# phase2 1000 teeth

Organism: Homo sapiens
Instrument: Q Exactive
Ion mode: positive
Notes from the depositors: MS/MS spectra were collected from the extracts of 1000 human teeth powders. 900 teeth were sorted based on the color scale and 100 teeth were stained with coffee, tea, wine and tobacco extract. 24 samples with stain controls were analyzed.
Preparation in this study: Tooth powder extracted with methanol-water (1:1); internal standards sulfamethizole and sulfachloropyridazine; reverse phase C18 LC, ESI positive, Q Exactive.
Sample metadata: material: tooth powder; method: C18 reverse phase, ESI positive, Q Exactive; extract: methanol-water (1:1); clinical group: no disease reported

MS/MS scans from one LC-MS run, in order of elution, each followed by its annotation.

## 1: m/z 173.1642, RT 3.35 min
strong (>30%): 130.1586 [C8H20N+ loss of HNCO] 173.1643 [precursor]
medium (5-30%): 100.0754 [C5H10NO+ loss of C4H11N] 117.1019 [C5H13N2O+ loss of C4H8] 156.1379 [C9H18NO+ loss of NH3]
Identity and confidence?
Ion C9H21N2O+, likely [M+H]+ of C9H20N2O; structure open. Class: Organic carbonic acids and derivatives.
Candidates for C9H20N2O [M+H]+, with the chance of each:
- 1,1-dibutylurea, CCCCN(CCCC)C(N)=O (0.46)
- other (0.54)

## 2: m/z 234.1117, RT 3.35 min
strong (>30%): 86.0963 [C5H12N+] 115.0386 [C5H7O3+] 202.0855 [C12H12NO2+ loss of CH4O]
medium (5-30%): 87.0439 [C4H7O2+] 107.0488 [C7H7O+] 120.0804 [C8H10N+] 174.0908 [C11H12NO+ loss of C2H4O2] 184.0751 [C12H10NO+ loss of CH6O2]
weak (<5%): 103.0539 [C8H7+]
Identity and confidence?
Composition C13H16NO3+; not identified further.
Candidates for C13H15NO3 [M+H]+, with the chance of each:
- methyl 4-(2,3-dihydroindol-1-yl)-4-oxobutanoate, COC(=O)CCC(=O)N1CCc2ccccc21 (0.18)
- COC(=O)CCC(=O)NC=Cc1ccccc1 (in silico) (0.06)
- other (0.76)

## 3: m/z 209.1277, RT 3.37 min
strong (>30%): 94.0285 [C5H4NO+]
medium (5-30%): 116.1067 [C6H14NO+ loss of C5H3NO]
weak (<5%): 111.0550 [C5H7N2O+ loss of C6H10O]
Annotation?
Composition C11H17N2O2+; not identified further.

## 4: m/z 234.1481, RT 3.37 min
strong (>30%): 86.0963 [C5H12N+] 107.0488 [C7H7O+] 115.0386 202.0855 234.1494 [precursor]
medium (5-30%): 87.0439 [C4H7O2+] 120.0805 [C8H10N+] 147.0440 [C9H7O2+ loss of C5H13N] 174.0903 [C11H12NO+ loss of C3H8O] 216.1376 [C14H18NO+ loss of H2O]
weak (<5%): 150.0914 [C9H12NO+ loss of C5H8O] 192.1001 192.1369 [C12H18NO+ loss of C2H2O] 207.1483 216.1020
Identity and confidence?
Composition C14H20NO2+; not identified further.

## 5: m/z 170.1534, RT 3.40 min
strong (>30%): 170.1535 [precursor]
medium (5-30%): 97.0646 [C6H9O+ loss of C4H11N] 114.0910 [C6H12NO+ loss of C4H8]
weak (<5%): 81.0697 [C6H9+ loss of C4H11NO] 83.0489 [C5H7O+ loss of C5H13N] 83.0853 [C6H11+ loss of C4H9NO] 86.0599 [C4H8NO+ loss of C6H12] 86.0961 [C5H12N+ loss of C5H8O] 96.0807 [C6H10N+ loss of C4H10O] 97.1008 [C7H13+ loss of C3H7NO] 100.0755 [C5H10NO+ loss of C5H10] 111.1165 [C8H15+ loss of C2H5NO] 114.1273 [C7H16N+ loss of C3H4O] 116.1066 [C6H14NO+ loss of C4H6] 124.1118 [C8H14N+ loss of C2H6O] 125.0709 128.1067 [C7H14NO+ loss of C3H6] 128.1429 [C8H18N+ loss of C2H2O] 128.9503 146.9608
Identity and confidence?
Ion C10H20NO+, likely [M+H]+ of C10H19NO; structure open.
Candidates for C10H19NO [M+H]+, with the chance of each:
- N-(2-methylpropyl)hex-2-enamide, CCCC=CC(=O)NCC(C)C (0.27)
- other (0.73)

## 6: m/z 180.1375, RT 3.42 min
strong (>30%): 180.1376 [precursor]
medium (5-30%): 110.0597 [C6H8NO+ loss of C5H10] 124.0753 [C7H10NO+ loss of C4H8] 138.0909 [C8H12NO+ loss of C3H6]
weak (<5%): 81.0698 [C6H9+ loss of C5H9NO] 83.0856 [C6H11+ loss of C5H7NO] 93.0696 [C7H9+ loss of C4H9NO] 95.0853 [C7H11+ loss of C4H7NO] 96.0441 [C5H6NO+ loss of C6H12] 96.0805 [C6H10N+ loss of C5H8O] 98.0599 [C5H8NO+ loss of C6H10] 107.0854 [C8H11+ loss of C3H7NO] 109.1008 [C8H13+ loss of C3H5NO] 110.0961 [C7H12N+ loss of C4H6O] 111.0915 112.0753 [C6H10NO+ loss of C5H8] 120.0806 [C8H10N+ loss of C3H8O] 121.1008 [C9H13+ loss of C2H5NO] 125.0831 134.0963 [C9H12N+ loss of C2H6O] 135.1163 [C10H15+ loss of CH3NO] 138.1275 [C9H16N+ loss of C2H2O] 148.0751 152.1062 [C9H14NO+ loss of C2H4] 152.1429 [C10H18N+ loss of CO] 162.0915 162.1270 [C11H16N+ loss of H2O] 163.1109 [C11H15O+ loss of NH3]
Identity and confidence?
Composition C11H18NO+; not identified further.

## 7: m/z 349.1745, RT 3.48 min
strong (>30%): 86.0963 [C5H12N+] 120.0804 [C8H10N+] 132.1015 [C6H14NO2+]
medium (5-30%): 190.0856 [C11H12NO2+]
Best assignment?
Ion C18H25N2O5+, likely [M+H]+ of C18H24N2O5; structure open. Class: Carboxylic acids and derivatives.

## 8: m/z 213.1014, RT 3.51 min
strong (>30%): 96.0441 [C5H6NO+] 213.1013 [precursor]
medium (5-30%): 130.0647 [C9H8N+ loss of C4H5NO]
weak (<5%): 84.0442 [C4H6NO+] 88.0755 132.0803 [C9H10N+ loss of C4H3NO] 135.0549 [C7H7N2O+ loss of C6H6] 186.0904 [C12H12NO+ loss of HCN] 198.0774
Annotation?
Composition C13H13N2O+; not identified further.

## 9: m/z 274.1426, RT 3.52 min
strong (>30%): 160.1116 [C11H14N+] 188.1064 [C12H14NO+ loss of C4H6O2] 204.1014 [C12H14NO2+ loss of C4H6O] 228.1376 [C15H18NO+ loss of CH2O2] 232.0962 [C13H14NO3+ loss of C3H6] 274.1421 [precursor]
medium (5-30%): 174.0908 [C11H12NO+] 186.0905 [C12H12NO+ loss of C4H8O2] 187.0747 [C12H11O2+ loss of C4H9NO] 200.1427 [C14H18N+ loss of C2H2O3] 214.1218 [C14H16NO+ loss of C2H4O2] 231.0884 [C13H13NO3+•] 232.1297 246.1473 [C15H20NO2+ loss of CO] 256.1309
Identity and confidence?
Ion C16H20NO3+, likely [M+H]+ of C16H19NO3; structure open.

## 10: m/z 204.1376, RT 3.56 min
strong (>30%): 204.1374 [precursor]
medium (5-30%): 83.0490 [C5H7O+] 91.0540 [C7H7+] 105.0696 [C8H9+ loss of C5H9NO]
weak (<5%): 117.0695 [C9H9+ loss of C4H9NO] 119.0853 [C9H11+ loss of C4H7NO] 120.0804 [C8H10N+ loss of C5H8O] 122.0960 [C8H12N+ loss of C5H6O] 131.0488 [C9H7O+ loss of C4H11N] 131.0850 [C10H11+ loss of C3H7NO] 134.0956 [C9H12N+ loss of C4H6O] 136.0753 [C8H10NO+ loss of C5H8] 145.1009 [C11H13+ loss of C2H5NO] 148.0753 [C9H10NO+ loss of C4H8] 148.1120 [C10H14N+ loss of C3H4O] 159.1164 [C12H15+ loss of CH3NO] 161.0833 162.0909 [C10H12NO+ loss of C3H6] 162.1270 [C11H16N+ loss of C2H2O] 175.0983 176.1052 176.1423 [C12H18N+ loss of CO] 186.0904 186.1264 [C13H16N+ loss of H2O] 187.1107 [C13H15O+ loss of NH3] 189.1145
What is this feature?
Ion C13H18NO+, likely [M+H]+ of C13H17NO; structure open.

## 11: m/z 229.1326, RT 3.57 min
strong (>30%): 229.1330 [precursor]
medium (5-30%): 80.0494 [C5H6N+] 105.0696 [C8H9+] 120.0804 [C8H10N+] 184.1113 [C13H14N+ loss of CH3NO] 187.0857 [C11H11N2O+ loss of C3H6]
weak (<5%): 83.0492 [C5H7O+] 91.0541 [C7H7+] 94.0648 [C6H8N+] 95.0853 [C7H11+] 105.0332 [C7H5O+] 119.0853 [C9H11+] 127.0207 134.0961 [C9H12N+ loss of C5H5NO] 148.0751 [C9H10NO+ loss of C5H7N] 151.0387 159.0913 [C10H11N2+ loss of C4H6O] 162.0909 [C10H12NO+ loss of C4H5N] 170.0955 [C12H12N+ loss of C2H5NO] 175.1476 186.0773 186.1274 [C13H16N+ loss of HNCO] 187.1226 [C12H15N2+ loss of C2H2O] 197.0621 201.1380 [C13H17N2+ loss of CO] 211.1236 212.1046 214.1095
Annotation?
Composition C14H17N2O+; not identified further.

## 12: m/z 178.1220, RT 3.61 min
strong (>30%): 178.1220 [precursor]
medium (5-30%): 119.0489 [C8H7O+ loss of C3H9N] 122.0597 [C7H8NO+ loss of C4H8] 136.0753 [C8H10NO+ loss of C3H6] 136.1117 [C9H14N+ loss of C2H2O] 150.1273 [C10H16N+ loss of CO] 160.1117 [C11H14N+ loss of H2O]
weak (<5%): 88.0214 91.0540 [C7H7+ loss of C4H9NO] 93.0695 [C7H9+ loss of C4H7NO] 94.0284 [C5H4NO+ loss of C6H12] 94.0648 [C6H8N+ loss of C5H8O] 95.0853 [C7H11+ loss of C4H5NO] 97.0647 [C6H9O+ loss of C5H7N] 105.0697 [C8H9+ loss of C3H7NO] 107.0853 [C8H11+ loss of C3H5NO] 108.0442 [C6H6NO+ loss of C5H10] 108.0804 [C7H10N+ loss of C4H6O] 110.0602 [C6H8NO+ loss of C5H8] 120.0804 [C8H10N+ loss of C3H6O] 122.0959 [C8H12N+ loss of C3H4O] 133.1008 [C10H13+ loss of CH3NO] 134.0958 [C9H12N+ loss of C2H4O] 135.1038 [C9H13N+•] 149.0830 150.0911 [C9H12NO+ loss of C2H4] 160.0752 161.0957 [C11H13O+ loss of NH3]
What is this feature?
Composition C11H16NO+; not identified further.

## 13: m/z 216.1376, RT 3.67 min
strong (>30%): 216.1388 [precursor]
medium (5-30%): 91.0540 [C7H7+] 105.0696 [C8H9+] 157.1007 [C12H13+ loss of C2H5NO] 188.1424 [C13H18N+ loss of CO]
weak (<5%): 81.0699 [C6H9+] 112.0752 [C6H10NO+] 117.0696 [C9H9+ loss of C5H9NO] 118.0645 [C8H8N+ loss of C6H10O] 119.0682 119.0851 [C9H11+ loss of C5H7NO] 121.1007 [C9H13+ loss of C5H5NO] 124.0753 [C7H10NO+ loss of C7H8] 125.0830 129.0696 [C10H9+ loss of C4H9NO] 131.0484 [C9H7O+ loss of C5H11N] 131.0850 [C10H11+ loss of C4H7NO] 138.0908 [C8H12NO+ loss of C6H6] 143.0847 [C11H11+ loss of C3H7NO] 160.0757 [C10H10NO+ loss of C4H8] 167.1060 171.1162 [C13H15+ loss of CH3NO] 174.0903 [C11H12NO+ loss of C3H6] 174.1264 [C12H16N+ loss of C2H2O] 175.1223 188.1060 [C12H14NO+ loss of C2H4] 189.1378 199.1115 [C14H15O+ loss of NH3]
What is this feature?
Ion C14H18NO+, likely [M+H]+ of C14H17NO; structure open.

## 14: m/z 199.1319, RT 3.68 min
strong (>30%): 121.1008 [C9H13+ loss of C2H6O3] 158.1535
medium (5-30%): 81.0698 [C6H9+] 93.0695 [C7H9+] 95.0852 [C7H11+] 97.0646 [C6H9O+] 100.0754 102.0910 107.0850 [C8H11+ loss of C3H8O3] 121.0761 123.1164 [C9H15+ loss of C2H4O3] 125.0594 [C7H9O2+ loss of C4H10O] 139.1113 [C9H15O+ loss of C2H4O2] 149.0955 [C10H13O+ loss of CH6O2] 167.1062 [C10H15O2+ loss of CH4O]
weak (<5%): 79.0543 [C6H7+] 91.0540 [C7H7+] 181.0756
Best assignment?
Composition C11H19O3+; not identified further.

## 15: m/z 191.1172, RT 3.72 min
strong (>30%): 191.1171 [precursor]
medium (5-30%): 96.0805 [C6H10N+ loss of C5H5NO] 105.9628 148.0627 [C8H8N2O+•]
weak (<5%): 79.0541 [C6H7+] 85.0283 91.0540 [C7H7+] 94.0285 [C5H4NO+ loss of C6H11N] 94.0649 [C6H8N+ loss of C5H7NO] 96.0440 [C5H6NO+ loss of C6H9N] 105.0692 [C8H9+ loss of C3H6N2O] 107.0852 [C8H11+ loss of C3H4N2O] 120.0441 [C7H6NO+ loss of C4H9N] 120.0802 [C8H10N+ loss of C3H5NO] 124.0750 [C7H10NO+ loss of C4H5N] 132.0805 [C9H10N+ loss of C2H5NO] 145.1007 146.0953 [C10H12N+ loss of CH3NO] 149.0703 [C8H9N2O+ loss of C3H6] 149.1062 [C9H13N2+ loss of C2H2O] 149.9525 163.0850 163.1214 167.9626 173.0952 176.0941 [C10H12N2O+•]
What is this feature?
Composition C11H15N2O+; not identified further.

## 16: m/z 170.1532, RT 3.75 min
strong (>30%): 81.0698 [C6H9+ loss of C4H11NO] 170.1535 [precursor]
medium (5-30%): 86.0963 [C5H12N+ loss of C5H8O] 99.0801 [C6H11O+ loss of C4H9N] 128.9502 146.9607
weak (<5%): 79.0541 [C6H7+ loss of C4H13NO] 125.0703
What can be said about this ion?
Composition C10H20NO+; not identified further.

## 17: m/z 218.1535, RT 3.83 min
strong (>30%): 218.1531 [precursor]
medium (5-30%): 91.0540 [C7H7+] 105.0696 [C8H9+] 122.0960 [C8H12N+ loss of C6H8O] 133.0644 [C9H9O+ loss of C5H11N]
weak (<5%): 81.0697 [C6H9+] 86.0964 [C5H12N+] 114.0909 [C6H12NO+] 117.0694 [C9H9+] 119.0849 [C9H11+ loss of C5H9NO] 131.0851 [C10H11+ loss of C4H9NO] 133.1005 [C10H13+ loss of C4H7NO] 145.1006 [C11H13+ loss of C3H7NO] 148.0755 [C9H10NO+ loss of C5H10] 150.0909 [C9H12NO+ loss of C5H8] 159.1164 [C12H15+ loss of C2H5NO] 162.0906 [C10H12NO+ loss of C4H8] 162.1274 [C11H16N+ loss of C3H4O] 172.1113 [C12H14N+ loss of C2H6O] 173.1316 [C13H17+ loss of CH3NO] 176.1063 [C11H14NO+ loss of C3H6] 176.1430 [C12H18N+ loss of C2H2O] 187.1110 [C13H15O+ loss of CH5N] 200.1062 201.1266 [C14H17O+ loss of NH3]
Annotation?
Composition C14H20NO+; not identified further.

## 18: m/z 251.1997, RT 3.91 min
strong (>30%): 81.0698 [C6H9+] 93.0697 [C7H9+] 95.0853 [C7H11+] 109.1010 [C8H13+] 121.1009 [C9H13+] 147.1164 [C11H15+] 251.1983 [precursor]
medium (5-30%): 79.0542 [C6H7+] 83.0855 [C6H11+] 91.0539 [C7H7+] 97.0646 [C6H9O+] 105.0696 [C8H9+] 107.0851 [C8H11+] 111.0803 [C7H11O+] 119.0852 [C9H11+] 123.1166 [C9H15+] 125.0961 [C8H13O+] 133.1006 [C10H13+] 135.1162 [C10H15+] 145.1006 149.1324 [C11H17+] 159.1166 161.1320 [C12H17+ loss of C4H10O2] 165.1272 [C11H17O+ loss of C5H10O] 173.1320 [C13H17+ loss of C3H10O2] 179.1429 [C12H19O+ loss of C4H8O] 215.1792 [C16H23+ loss of 2 H2O] 233.1885 [C16H25O+ loss of H2O]
What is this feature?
Composition C16H27O2+; not identified further. Class: Fatty Acyls.

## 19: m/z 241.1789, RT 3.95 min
strong (>30%): 167.0335 177.1632 [C13H21+ loss of CH2O2 + H2O] 195.1012 223.0962 223.1688 [C14H23O2+ loss of H2O]
medium (5-30%): 81.0699 [C6H9+] 91.0536 [C7H7+] 93.0694 [C7H9+] 95.0853 [C7H11+] 99.0802 [C6H11O+] 101.0228 [C4H5O3+] 105.0696 [C8H9+] 107.0852 [C8H11+] 109.1010 [C8H13+] 111.0798 [C7H11O+] 121.1008 [C9H13+] 123.0797 [C8H11O+] 135.1159 [C10H15+] 137.0952 [C9H13O+] 145.1004 [C11H13+ loss of C3H12O3] 147.1162 [C11H15+ loss of C3H10O3] 149.0957 177.0905 179.1053 [C11H15O2+ loss of C3H10O] 187.1473 [C14H19+ loss of 3 H2O] 205.0860 205.1584 [C14H21O+ loss of 2 H2O] 213.1376
Best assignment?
Composition C14H25O3+; not identified further.
Candidates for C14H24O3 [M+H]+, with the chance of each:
- 10-hydroxy-14-methyl-1-oxacyclotetradec-8-en-2-one, CC1CCCC(O)C=CCCCCCC(=O)O1 (0.05)
- 4-(3-hexyloxetan-2-yl)-2-methylbut-2-enoic acid, CCCCCCC1COC1CC=C(C)C(=O)O (0.04)
- Putaminoxin B, CCCCCC1CC=CC(O)CCCC(=O)O1 (0.03)
- other (0.88)

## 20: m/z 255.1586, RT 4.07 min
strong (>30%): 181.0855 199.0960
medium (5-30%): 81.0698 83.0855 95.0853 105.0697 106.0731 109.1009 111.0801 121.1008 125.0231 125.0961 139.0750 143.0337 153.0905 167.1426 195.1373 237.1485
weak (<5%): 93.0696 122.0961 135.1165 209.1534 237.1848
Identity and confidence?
No confident match or formula.

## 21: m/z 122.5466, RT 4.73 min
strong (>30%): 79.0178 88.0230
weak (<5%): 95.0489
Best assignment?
No annotation.

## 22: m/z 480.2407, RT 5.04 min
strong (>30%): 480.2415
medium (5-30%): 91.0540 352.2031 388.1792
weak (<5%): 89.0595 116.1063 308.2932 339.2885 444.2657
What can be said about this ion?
No confident match or formula.
